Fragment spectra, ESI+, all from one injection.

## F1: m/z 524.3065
85.029|5 = C4H5O2+
99.081|7 = C6H11O+
121.101|6 = C9H13+
133.050|5 = C5H9O4+
177.164|100 = C13H21+
195.174|27 = C13H23O+
209.153|5 = C13H21O2+
213.185|47 = C13H25O2+
Call: Ion C24H46NO11+, likely [M+NH4]+ of C24H42O11; structure open. Elutes at 263 s.

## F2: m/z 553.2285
69.034|8 = C4H5O+
81.034|13 = C5H5O+
85.029|10 = C4H5O2+
127.039|13 = C6H7O3+
137.060|45 = C8H9O2+
147.044|10 = C9H7O2+
151.075|26 = C9H11O2+
163.076|51 = C10H11O2+
167.070|46 = C9H11O3+
175.075|7 = C11H11O2+
179.071|49 = C10H11O3+
181.086|73 = C10H13O3+
191.070|10 = C11H11O3+
193.087|14 = C11H13O3+
195.101|37 = C11H15O3+
203.070|9 = C12H11O3+
205.086|9 = C12H13O3+
207.101|38 = C12H15O3+
211.096|17 = C11H15O4+
213.112|100 = C11H17O4+
219.102|11 = C13H15O3+
223.097|16 = C12H15O4+
225.112|18 = C12H17O4+
229.085|8 = C14H13O3+
237.112|18 = C13H17O4+
253.107|9 = C13H17O5+
303.124|11 = C17H19O5+
321.133|15 = C17H21O6+
Call: The ion is C27H37O12+. Elutes at 267 s.

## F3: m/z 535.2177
81.034|4 = C5H5O+
85.029|8 = C4H5O2+
109.029|10 = C6H5O2+
127.039|9 = C6H7O3+
137.060|95 = C8H9O2+
147.044|6 = C9H7O2+
151.075|98 = C9H11O2+
161.060|6 = C10H9O2+
163.075|30 = C10H11O2+
167.071|20 = C9H11O3+
177.054|6 = C10H9O3+
179.070|100 = C10H11O3+
181.086|50 = C10H13O3+
191.070|4 = C11H11O3+
193.085|8 = C11H13O3+
195.101|19 = C11H15O3+
207.102|10 = C12H15O3+
211.097|8 = C11H15O4+
213.112|13 = C11H17O4+
223.096|8 = C12H15O4+
225.111|12 = C12H17O4+
237.112|5 = C13H17O4+
303.125|4
335.212|5
335.246|7
344.332|4
393.013|6
398.653|4
Call: The ion is C27H35O11+. Elutes at 267 s.

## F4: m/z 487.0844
169.047|18 = C6H10NaO4+
335.094|17
341.026|100 = C15H10NaO8+
Call: The ion is C21H20NaO12+. Elutes at 269 s.

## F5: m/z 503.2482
133.101|6 = C10H13+
151.111|13 = C10H15O+
163.148|6 = C12H19+
173.133|6 = C13H17+
191.143|51 = C13H19O+
209.154|100 = C13H21O2+
Call: The ion is C24H39O11+. Class: Fatty Acyls. Elutes at 269 s.

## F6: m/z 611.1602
57.034|4 = C3H5O+
71.050|45 = C4H7O+
73.029|7 = C3H5O2+
83.050|5 = C5H7O+
85.029|70 = C4H5O2+
111.044|6 = C6H7O2+
117.055|10 = C5H9O3+
129.055|32 = C6H9O3+
147.065|7 = C6H11O4+
163.060|14 = C6H11O5+
239.091|4 = C12H15O5+
303.050|12 = C15H11O7+
319.045|100 = C15H11O8+
331.045|8 = C16H11O8+
361.055|32 = C17H13O9+
385.055|12 = C19H13O9+
411.070|8
429.082|23 = C21H17O10+
447.092|13 = C21H19O11+
465.102|30 = C21H21O12+
Call: The ion is C27H31O16+. Elutes at 270 s.

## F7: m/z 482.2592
87.045|6 = C4H7O2+
97.029|8 = C5H5O2+
115.039|24 = C5H7O3+
133.050|25 = C5H9O4+
135.117|10 = C10H15+
153.127|100 = C10H17O+
Call: Level 3: related to the [M+NH4]+ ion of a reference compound, CC(O)C=CC1C(C)CC(OC2OC(COC3OCC(O)(CO)C3O)C(O)C(O)C2O)CC1(C)C, with -C3H6 (-42.0470 Da). 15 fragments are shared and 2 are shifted. Formula C21H36O11, [M+NH4]+. Treat the relationship as a lead only. Elutes at 271 s.

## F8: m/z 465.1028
71.050|5
85.029|12 = C4H5O2+
303.050|100 = C15H11O7+
319.045|25
Call: [M+H]+ of Hyperoside (C21H20O12); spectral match. O=c1c(OC2OC(CO)C(O)C(O)C2O)c(-c2ccc(O)c(O)c2)oc2cc(O)cc(O)c12 The isomer Spiraeoside (O=c1c(O)c(-c2ccc(OC3OC(CO)C(O)C(O)C3O)c(O)c2)oc2cc(O)cc(O)c12) fits about as well. Co-elutes with F6, which gives this ion as a fragment: possibly formed in the source. Elutes at 272 s.

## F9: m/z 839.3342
136.076|5 = C8H10NO+
154.086|5 = C8H12NO2+
285.121|10 = C13H19NO6+•
287.138|9
297.123|4 = C17H17N2O3+
303.133|8 = C16H19N2O4+
305.149|6 = C16H21N2O4+
323.105|5
325.118|6 = C18H17N2O4+
341.113|5 = C18H17N2O5+
355.128|5 = C19H19N2O5+
373.138|15 = C19H21N2O6+
439.148|5
441.165|7
449.134|7
457.158|12
467.144|21 = C24H23N2O8+
469.161|8
481.160|7
483.176|5 = C25H27N2O8+
485.155|30 = C24H25N2O9+
487.170|7
499.170|21
501.185|8
517.181|100 = C25H29N2O10+
519.198|8 = C25H31N2O10+
789.293|15
821.318|5
Call: Ion C41H51N4O15+, likely [M+H]+ of C41H50N4O15; structure open. Class: Tetrapyrroles and derivatives. Elutes at 272 s.

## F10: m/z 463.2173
95.086|5 = C7H11+
97.065|4 = C6H9O+
121.065|12 = C8H9O+
139.076|7 = C8H11O2+
143.070|6 = C7H11O3+
147.117|7 = C11H15+
157.086|8 = C8H13O3+
165.127|7 = C11H17O+
175.112|12 = C12H15O+
189.127|8 = C13H17O+
193.122|25 = C12H17O2+
199.060|7 = C9H11O5+
199.112|7 = C14H15O+
207.138|15 = C13H19O2+
211.133|35 = C12H19O3+
217.070|20 = C9H13O6+
217.122|63 = C14H17O2+
229.143|14 = C12H21O4+
235.133|94 = C14H19O3+
253.143|100 = C14H21O4+
271.153|16 = C14H23O5+
287.055|21
409.186|22 = C21H29O8+
427.196|28 = C21H31O9+
445.204|6
Call: The ion is C21H35O11+. Elutes at 274 s.

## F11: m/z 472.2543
187.112|9 = C13H15O+
201.127|11 = C14H17O+
205.121|5 = C13H17O2+
229.122|27 = C15H17O2+
247.133|100 = C15H19O3+
265.143|10 = C15H21O4+
Call: Ion C23H38NO9+, likely [M+NH4]+ of C23H34O9; structure open. Class: Prenol lipids. Elutes at 276 s.

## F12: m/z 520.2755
69.034|6 = C4H5O+
107.086|19 = C8H11+
115.039|4 = C5H7O3+
173.133|16 = C13H17+
191.143|86 = C13H19O+
209.154|100 = C13H21O2+
Call: Ion C24H42NO11+, likely [M+NH4]+ of C24H38O11; structure open. Elutes at 277 s.
Structure candidates for C24H38O11 [M+NH4]+, most likely first: 0.09 CC1=C(C=CC(C)OC2OC(COC3OCC(O)C(O)C3O)C(O)C(O)C2O)C(C)(C)CC(=O)C1; 0.03 CC(=O)C=CC1=C(C)CC(OC2OC(COC3OCC(O)(CO)C3O)C(O)C(O)C2O)CC1(C)C; 0.88 none of these

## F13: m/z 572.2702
137.060|10 = C8H9O2+
167.070|100 = C9H11O3+
193.086|11 = C11H13O3+
211.096|34 = C11H15O4+
Call: Ion C27H42NO12+, likely [M+NH4]+ of C27H38O12; structure open. Class: Lignan glycosides. Elutes at 280 s.

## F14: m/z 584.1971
85.029|4 = C4H5O2+
97.029|4 = C5H5O2+
153.018|10 = C7H5O4+
227.070|13 = C14H11O3+
255.065|9 = C15H11O4+
273.076|100 = C15H13O5+
Call: Ion C26H34NO14+, likely [M+NH4]+ of C26H30O14; structure open. Elutes at 283 s.

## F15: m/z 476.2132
57.034|8 = C3H5O+
69.034|7 = C4H5O+
73.029|25 = C3H5O2+
85.029|41 = C4H5O2+
97.029|27 = C5H5O2+
115.039|29 = C5H7O3+
127.039|18 = C6H7O3+
133.050|41 = C5H9O4+
137.060|9 = C8H9O2+
145.049|37 = C6H9O4+
163.060|9 = C6H11O5+
165.091|100 = C10H13O2+
241.070|4 = C11H13O6+
259.081|4 = C11H15O7+
430.183|6
Call: Ion C21H34NO11+, likely [M+NH4]+ of C21H30O11; structure open. Elutes at 285 s.
Structure candidates for C21H30O11 [M+NH4]+, most likely first: 0.44 Gein, C=CCc1ccc(OC2OC(COC3OCC(O)C(O)C3O)C(O)C(O)C2O)c(OC)c1; 0.56 none of these

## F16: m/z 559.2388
109.028|9 = C6H5O2+
121.065|19 = C8H9O+
121.101|8 = C9H13+
127.039|31 = C6H7O3+
139.075|14 = C8H11O2+
143.070|10 = C7H11O3+
145.049|40 = C6H9O4+
147.117|12 = C11H15+
151.039|7 = C8H7O3+
157.086|8 = C8H13O3+
165.127|14 = C11H17O+
169.049|11 = C8H9O4+
169.122|14 = C10H17O2+
175.112|13 = C12H15O+
189.127|15 = C13H17O+
193.049|18 = C10H9O4+
193.122|31 = C12H17O2+
199.111|11 = C14H15O+
207.138|19 = C13H19O2+
211.133|37 = C12H19O3+
217.050|48 = C12H9O4+
217.122|75 = C14H17O2+
229.144|18 = C12H21O4+
235.060|30 = C12H11O5+
235.133|100 = C14H19O3+
253.071|8 = C12H13O6+
253.143|71 = C14H21O4+
271.080|11 = C12H15O7+
Call: The ion is C26H39O13+. Elutes at 285 s.

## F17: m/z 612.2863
82.918|5
109.028|8 = C6H5O2+
121.065|13 = C8H9O+
127.039|15 = C6H7O3+
147.117|6 = C11H15+
157.086|6 = C8H13O3+
187.060|8 = C8H11O5+
191.104|6
193.122|22 = C12H17O2+
207.138|14 = C13H19O2+
211.133|19 = C12H19O3+
216.793|5
217.122|52 = C14H17O2+
229.141|7
235.133|98 = C14H19O3+
253.144|100 = C14H21O4+
271.154|18 = C14H23O5+
313.166|7 = C16H25O6+
335.217|8
335.252|13
335.287|8
379.176|15
397.184|25
415.196|15 = C20H31O9+
Call: Ion C26H46NO15+, likely [M+NH4]+ of C26H42O15; structure open. Elutes at 285 s.

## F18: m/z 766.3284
137.060|6 = C8H9O2+
153.054|5 = C8H9O3+
163.075|11 = C10H11O2+
167.070|4 = C9H11O3+
327.122|19 = C19H19O5+
329.140|4 = C19H21O5+
341.137|6 = C20H21O5+
359.148|100 = C20H23O6+
361.164|5 = C20H25O6+
371.149|15 = C21H23O6+
Call: Ion C37H52NO16+, likely [M+NH4]+ of C37H48O16; structure open. Class: 2-arylbenzofuran flavonoids. Elutes at 290 s.

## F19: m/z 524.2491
107.050|8 = C7H7O+
131.049|10 = C9H7O+
137.060|9 = C8H9O2+
163.075|32 = C10H11O2+
189.091|6 = C12H13O2+
191.106|10 = C12H15O2+
193.086|4 = C11H13O3+
207.101|20 = C12H15O3+
309.148|22
327.159|100 = C20H23O4+
Call: Ion C26H38NO10+, likely [M+NH4]+ of C26H34O10; structure open. Elutes at 293 s.

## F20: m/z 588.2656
95.086|4 = C7H11+
99.044|4 = C5H7O2+
109.029|12 = C6H5O2+
121.065|13 = C8H9O+
127.039|20 = C6H7O3+
139.075|9 = C8H11O2+
143.070|9 = C7H11O3+
147.117|7 = C11H15+
157.086|8 = C8H13O3+
165.127|6 = C11H17O+
175.111|9 = C12H15O+
187.060|8 = C8H11O5+
189.127|9 = C13H17O+
193.122|20 = C12H17O2+
199.112|6 = C14H15O+
207.138|17 = C13H19O2+
211.133|25 = C12H19O3+
217.122|68 = C14H17O2+
229.143|8 = C12H21O4+
235.133|100 = C14H19O3+
253.143|90 = C14H21O4+
271.154|13 = C14H23O5+
343.155|4
361.163|6 = C20H25O6+
379.175|12 = C20H27O7+
397.185|16 = C20H29O8+
415.196|4 = C20H31O9+
Call: Ion C27H42NO13+, likely [M+NH4]+ of C27H38O13; structure open. Elutes at 293 s.

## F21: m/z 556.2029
69.034|15 = C4H5O+
85.029|11 = C4H5O2+
87.045|26 = C4H7O2+
91.055|100 = C7H7+
97.029|28 = C5H5O2+
115.039|71 = C5H7O3+
133.050|76 = C5H9O4+
145.050|5 = C6H9O4+
245.081|10 = C14H13O4+
269.082|12 = C16H13O4+
293.081|4 = C18H13O4+
311.092|5
323.091|9
341.101|4
353.101|5
359.113|5 = C19H19O7+
389.122|5 = C20H21O8+
Call: Ion C25H34NO13+, likely [M+NH4]+ of C25H30O13; structure open. Elutes at 296 s.
Structure candidates for C25H30O13 [M+NH4]+, most likely first: 0.07 O=C(OCc1ccccc1)c1c(O)cccc1OC1OC(COC2OCC(O)(CO)C2O)C(O)C(O)C1O; 0.04 O=C(OCc1ccccc1)c1c(O)cccc1OC1OC(CO)C(O)C(O)C1OC1OCC(O)(CO)C1O; 0.89 none of these

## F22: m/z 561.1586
73.967|2
173.042|2 = C5H10NaO5+
189.089|2 = C10H14NaO2+
191.988|2
249.052|7 = C14H10NaO3+
267.062|2 = C14H12NaO4+
303.866|2
317.084|27 = C11H18NaO9+
321.057|7 = C13H14NaO8+
322.960|2
335.096|9 = C11H20NaO10+
399.268|2
453.103|9
517.167|5 = C24H30NaO11+
561.158|100 = precursor
Call: Ion C25H30NaO13+, likely [M+Na]+ of C25H30O13; structure open. Elutes at 297 s.
Structure candidates for C25H30O13 [M+Na]+, most likely first: 0.15 O=C(OCc1ccccc1)c1c(O)cccc1OC1OC(COC2OCC(O)C(O)C2O)C(O)C(O)C1O (in silico); 0.08 O=C(OCc1ccccc1)c1c(O)cccc1OC1OC(COC2OCC(O)(CO)C2O)C(O)C(O)C1O; 0.77 none of these

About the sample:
Organism: Morella pensylvanica
Acquired on: Orbitrap Fusion
Study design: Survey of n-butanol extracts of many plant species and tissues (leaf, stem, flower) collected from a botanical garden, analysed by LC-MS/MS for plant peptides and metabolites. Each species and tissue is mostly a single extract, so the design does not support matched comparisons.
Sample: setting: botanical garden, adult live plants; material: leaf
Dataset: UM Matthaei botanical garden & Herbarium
